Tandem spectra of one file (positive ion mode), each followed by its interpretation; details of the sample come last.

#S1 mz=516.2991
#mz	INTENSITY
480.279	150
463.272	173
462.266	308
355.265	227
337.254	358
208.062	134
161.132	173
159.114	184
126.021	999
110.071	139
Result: Likely formula C26H45NO7S ([M+H]+, ion C26H46NO7S+). Class: Steroids and steroid derivatives. Confidence 0.94. RT = 256 s.
Ranked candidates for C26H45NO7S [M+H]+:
  taurohyocholic acid, CC(CCC(=O)NCCS(=O)(=O)O)C1CCC2C3C(O)C(O)C4CC(O)CCC4(C)C3CCC12C (0.30)
  not listed (0.70)

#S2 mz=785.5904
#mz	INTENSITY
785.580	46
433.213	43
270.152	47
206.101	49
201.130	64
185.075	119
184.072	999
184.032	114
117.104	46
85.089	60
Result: No annotation. RT = 411 s

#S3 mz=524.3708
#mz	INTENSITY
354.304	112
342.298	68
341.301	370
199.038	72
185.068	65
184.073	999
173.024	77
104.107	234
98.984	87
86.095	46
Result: [M+H]+ of LPC 18:0, C26H54NO7P (rule-based lipid annotation). RT = 420 s

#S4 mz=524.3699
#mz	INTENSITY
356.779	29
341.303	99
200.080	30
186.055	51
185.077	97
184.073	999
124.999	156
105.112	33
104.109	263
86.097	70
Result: Fragment formulas: 341.303 C21H41O3+, 124.999 C2H6O4P+, 86.097 C5H12N+. Composition C26H55NO7P+; not identified further. Class: Glycerophospholipids. Confidence 1.00. RT = 442 s

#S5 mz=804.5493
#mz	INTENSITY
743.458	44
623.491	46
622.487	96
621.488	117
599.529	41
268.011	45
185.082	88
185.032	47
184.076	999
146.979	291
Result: [M+H]+ of PC 38:7, C46H78NO8P. Confidence 0.91. RT = 506 s

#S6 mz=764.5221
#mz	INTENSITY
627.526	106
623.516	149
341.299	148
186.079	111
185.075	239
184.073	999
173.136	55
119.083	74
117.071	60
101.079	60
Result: Fragments: 623.516 C38H72O4P+, 117.071 C9H9+. Composition C43H75NO8P+; not identified further. Class: Glycerophospholipids. Confidence 0.91. RT = 514 s

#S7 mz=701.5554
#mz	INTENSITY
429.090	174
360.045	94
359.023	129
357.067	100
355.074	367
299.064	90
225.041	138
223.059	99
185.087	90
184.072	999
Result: Level 3: SM 34:2;O2 | C39H77N2O6P | [M+H]+. RT = 583 s

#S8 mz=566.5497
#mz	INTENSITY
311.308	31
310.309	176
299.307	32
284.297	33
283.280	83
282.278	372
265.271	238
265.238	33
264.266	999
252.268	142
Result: Head-group and chain ions give ceramide: Cer 18:1;O2/18:0, C36H71NO3, [M+H]+. RT = 588 s

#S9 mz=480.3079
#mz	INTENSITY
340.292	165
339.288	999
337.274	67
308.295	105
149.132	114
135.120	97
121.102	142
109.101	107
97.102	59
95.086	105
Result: Fragment formulas: 339.288 C21H39O3+, 308.295 C20H38NO+, 149.132 C11H17+, 121.102 C9H13+, 109.101 C8H13+, 95.086 C7H11+. [M+H]+ of LPE 18:1, C23H46NO7P (rule-based lipid annotation). RT = 798 s

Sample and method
Mass spectrometer: maXis
Study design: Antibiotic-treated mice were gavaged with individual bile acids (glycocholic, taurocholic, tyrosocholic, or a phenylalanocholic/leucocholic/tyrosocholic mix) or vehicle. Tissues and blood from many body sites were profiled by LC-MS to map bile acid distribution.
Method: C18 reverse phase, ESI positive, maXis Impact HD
Run type: blank
Title: Antibiotic Mice All Tissue
Keywords: Antibiotics, Bile Acids, Mice tissue
MassIVE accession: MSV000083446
